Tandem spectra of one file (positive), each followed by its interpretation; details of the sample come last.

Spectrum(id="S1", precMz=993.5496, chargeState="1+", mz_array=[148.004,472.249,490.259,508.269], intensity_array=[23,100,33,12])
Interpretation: The ion is C50H86N2NaO12S2+. This ion alone may not settle the call. It comes off at 11.3 min.

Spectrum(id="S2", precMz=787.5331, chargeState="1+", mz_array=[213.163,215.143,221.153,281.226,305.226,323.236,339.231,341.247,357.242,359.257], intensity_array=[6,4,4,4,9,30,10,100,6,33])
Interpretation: No confident match or formula. It comes off at 11.4 min.

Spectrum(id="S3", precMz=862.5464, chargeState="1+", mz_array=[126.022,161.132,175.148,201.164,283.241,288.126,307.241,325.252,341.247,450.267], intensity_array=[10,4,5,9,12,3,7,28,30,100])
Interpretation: Not annotated. It comes off at 11.3 min.

Spectrum(id="S4", precMz=521.3457, chargeState="1+", mz_array=[95.086,121.101,129.066,130.050,147.076,147.117,159.116,173.132,175.148,411.289], intensity_array=[53,61,56,52,87,61,57,70,100,62], assignment=["C7H11+","C9H13+","","","","C11H15+","C12H15+","C13H17+","C13H19+","C27H39O3+"])
Interpretation: Ion C30H49O7+, likely [M+H]+ of C30H48O7; structure open. It comes off at 11.3 min.

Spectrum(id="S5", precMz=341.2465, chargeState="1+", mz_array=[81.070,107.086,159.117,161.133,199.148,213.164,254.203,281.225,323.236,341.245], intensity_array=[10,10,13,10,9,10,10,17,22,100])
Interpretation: No annotation. It comes off at 11.4 min.

Spectrum(id="S6", precMz=597.2315, chargeState="1+", mz_array=[137.060,167.070,173.059,181.049,181.085,205.086,233.080,235.096,387.143,417.153], intensity_array=[100,36,16,18,4,5,12,9,10,8], assignment=["C8H9O2+","C9H11O3+","C11H9O2+","C9H9O4+","C10H13O3+","C12H13O3+","C13H13O4+","C13H15O4+","C21H23O7+","C22H25O8+"])
Interpretation: Ion C32H37O11+; neutral C32H36O11, RDBE 15; structure open. It comes off at 11.4 min.

Spectrum(id="S7", precMz=313.2153, chargeState="1+", mz_array=[95.086,119.086,151.075,159.117,171.117,228.125,253.195,267.210,295.206,313.216], intensity_array=[18,20,27,21,18,30,40,36,28,100], assignment=["C7H11+","C9H11+","C9H11O2+","C12H15+","C13H15+","","C19H25+ (loss of C2H4O2)","C20H27+ (loss of CH2O2)","C21H27O+ (loss of H2O)","C21H29O2+ precursor"])
Interpretation: The ion is C21H29O2+. It comes off at 11.4 min.

Spectrum(id="S8", precMz=283.2413, chargeState="1+", mz_array=[57.071,69.071,71.086,81.070,83.086,95.086,109.101,135.117,149.132,283.241], intensity_array=[16,15,14,15,21,15,14,13,14,100], assignment=["C4H9+","C5H9+","C5H11+","C6H9+","C6H11+","C7H11+","C8H13+","C10H15+","C11H17+","C21H31+ precursor"])
Interpretation: The ion is C21H31+. May be an in-source fragment. It comes off at 11.3 min.

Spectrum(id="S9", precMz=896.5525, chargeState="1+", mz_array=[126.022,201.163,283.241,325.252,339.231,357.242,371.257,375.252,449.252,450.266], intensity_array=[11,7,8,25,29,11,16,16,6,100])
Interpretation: Unknown. It comes off at 11.4 min.

Spectrum(id="S10", precMz=257.2256, chargeState="1+", mz_array=[69.070,81.070,95.086,121.101,135.117,147.117,149.132,161.132,175.148,257.226], intensity_array=[27,26,31,19,25,27,18,36,41,100], assignment=["C5H9+","C6H9+","C7H11+","C9H13+","C10H15+","C11H15+","C11H17+","C12H17+ (loss of C7H12)","C13H19+ (loss of C6H10)","C19H29+ precursor"])
Interpretation: The ion is C19H29+. It comes off at 11.4 min.
Candidates, with the chance of each: Androstane-3,17-diol, CC12CCC3C(CCC4CC(O)CCC43C)C1CCC2O as [M+H-2H2O]+: 8%; CC12CCCC1C1CC=C3CC(O)CCC3(C)C1CC2 as [M+H-H2O]+: 8%; CC12CCCC=C1CCC1C2CCC2(C)C(O)CCC12 as [M+H-H2O]+: 8%; something else: 76%

Spectrum(id="S11", precMz=277.2154, chargeState="1+", mz_array=[67.055,81.070,93.070,95.086,99.081,107.086,121.101,135.117,149.132,277.217], intensity_array=[27,35,50,28,26,43,38,54,33,100], assignment=["C5H7+","C6H9+","C7H9+","C7H11+","C6H11O+","C8H11+","C9H13+","C10H15+","C11H17+","C18H29O2+ precursor"])
Interpretation: The ion is C18H29O2+. It comes off at 11.4 min.

Spectrum(id="S12", precMz=506.2534, chargeState="1+", mz_array=[148.004,380.255,381.239,470.233,488.243,506.254], intensity_array=[100,5,9,11,12,33], assignment=["","C23H35NNaO2+","C23H34NaO3+","","C25H39NNaO5S+ (loss of H2O)","C25H41NNaO6S+ precursor"])
Interpretation: Ion C25H41NNaO6S+, likely [M+Na]+ of C25H41NO6S; structure open. It comes off at 11.4 min.

Spectrum(id="S13", precMz=331.2258, chargeState="1+", mz_array=[83.086,135.117,149.132,151.075,161.132,175.148,231.137,267.210,313.215,331.226], intensity_array=[46,39,37,40,71,44,51,41,100,88], assignment=["","C10H15+","C11H17+","C9H11O2+","C12H17+","C13H19+","C15H19O2+","","C21H29O2+ (loss of H2O)","C21H31O3+ precursor"])
Interpretation: Level 3: related to the [M+H-H2O]+ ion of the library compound, CC(CC(=O)O)C1CCC2C3CC(O)C4CC(O)CCC4(C)C3CCC12C, with -C2H6 (-30.0470 Da). 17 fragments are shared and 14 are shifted. That gives C21H31O3+. The scaffold is a hypothesis. It comes off at 11.4 min.

Spectrum(id="S14", precMz=269.1742, chargeState="1+", mz_array=[67.055,81.070,93.070,95.086,107.086,133.101,149.132,159.116,177.127,269.175], intensity_array=[62,100,83,48,42,32,59,66,33,47], assignment=["C5H7+","C6H9+","C7H9+","C7H11+","C8H11+","C10H13+","C11H17+","C12H15+","C12H17O+ (loss of C3H8O3)","C15H25O4+ precursor"])
Interpretation: The ion is C15H25O4+. It comes off at 11.4 min.

Spectrum(id="S15", precMz=346.2574, chargeState="1+", mz_array=[81.070,95.086,107.086,109.101,125.096,155.106,173.117,189.112,254.198,275.200], intensity_array=[13,11,22,26,14,13,100,11,13,22], assignment=["C6H9+","C7H11+","C8H11+","C8H13+","C8H13O+","C9H15O2+","C9H17O3+","C9H17O4+","","C18H27O2+ (loss of H9NO3)"])
Interpretation: Ion C18H36NO5+, likely [M+NH4]+ of C18H32O5; structure open. It comes off at 11.3 min.

Spectrum(id="S16", precMz=450.2660, chargeState="1+", mz_array=[121.101,126.022,161.132,175.148,201.164,215.179,283.242,307.242,325.252,450.267], intensity_array=[19,71,25,27,100,26,99,41,97,54], assignment=["C9H13+","C2H8NO3S+","C12H17+","C13H19+","C15H21+","C16H23+","C21H31+","C23H31+","C23H33O+","C25H40NO4S+ precursor"])
Interpretation: The ion is C25H40NO4S+. It comes off at 11.3 min.

Spectrum(id="S17", precMz=545.3239, chargeState="1+", mz_array=[50.030,126.022,161.133,175.148,201.164,283.242,288.126,307.242,325.252,450.267], intensity_array=[4,18,4,7,15,17,5,11,38,100], assignment=["","C2H8NO3S+","C12H17+","C13H19+","C15H21+","C21H31+","C13H22NO4S+","C15H35N2O2S+","","C25H40NO4S+ (loss of C2H9NO3)"])
Interpretation: Ion C27H49N2O7S+, likely [M+NH4]+ of C27H45NO7S; structure open. It comes off at 11.3 min.
Candidates for C27H45NO7S [M+NH4]+, with the chance of each: CC(=O)OC1CC2C(CCC3CC(O)CCC32C)C2CCC(C(C)CC(=O)NCCS(=O)(=O)O)C12C: 9%; CC(=O)OC1CCC2(C)C(C1)CC(O)C1C2CCC2(C)C(C(C)CC(=O)NCCS(=O)(=O)O)CCC12 (in silico): 6%; CC(=O)OC1CC2CC(O)CCC2(C)C2CCC3(C)C(C(C)CC(=O)NCCS(=O)(=O)O)CCC3C12 (in silico): 3%; something else: 82%

Spectrum(id="S18", precMz=273.0750, chargeState="1+", mz_array=[95.049,107.049,123.044,151.039,153.018,179.034,227.070,245.080,255.065,273.075], intensity_array=[5,30,100,30,10,59,13,6,41,88], assignment=["C6H7O+","C7H7O+","C7H7O2+","C8H7O3+","C7H5O4+","C9H7O4+ (loss of C6H6O)","C14H11O3+ (loss of CH2O2)","C14H13O4+ (loss of CO)","C15H11O4+ (loss of H2O)","C15H13O5+ precursor"])
Interpretation: The ion is C15H13O5+. It comes off at 11.3 min.

Spectrum(id="S19", precMz=329.2312, chargeState="1+", mz_array=[81.070,95.086,109.101,121.101,153.091,167.106,247.205,265.216,275.200,293.210], intensity_array=[8,8,8,9,8,8,7,11,41,100], assignment=["C6H9+","C7H11+","C8H13+","C9H13+","","C10H15O2+","C17H27O+ (loss of CH6O4)","C17H29O2+ (loss of CH2O2 + H2O)","C18H27O2+ (loss of 3 H2O)","C18H29O3+ (loss of 2 H2O)"])
Interpretation: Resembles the [M+H]+ spectrum of 3a-7,12-diketo-cholanic-acid (CC(CCC(=O)O)C1CCC2C3C(=O)CC4CC(O)CCC4(C)C3CC(=O)C12C, m/z 405.2636); the precursor differs by -C6H4. (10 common, 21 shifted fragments) Likely C18H32O5, observed as [M+H]+. Treat the relationship as a lead only. It comes off at 11.4 min.

Spectrum(id="S20", precMz=287.1844, chargeState="1+", mz_array=[67.055,81.070,93.070,95.086,121.101,135.117,149.132,159.117,177.127,195.138], intensity_array=[57,86,53,39,25,44,100,70,44,55], assignment=["C5H7+","C6H9+","C7H9+","C7H11+","C9H13+","C10H15+","C11H17+","C12H15+","C12H17O+","C12H19O2+ (loss of C3H8O3)"])
Interpretation: The ion is C15H27O5+. It comes off at 11.4 min.

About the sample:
Source: Mus musculus
Sample metadata: treatment: high-fat diet
Title: The effect of Hyperoside in High-fat Fed mus on Metabolism
Accession: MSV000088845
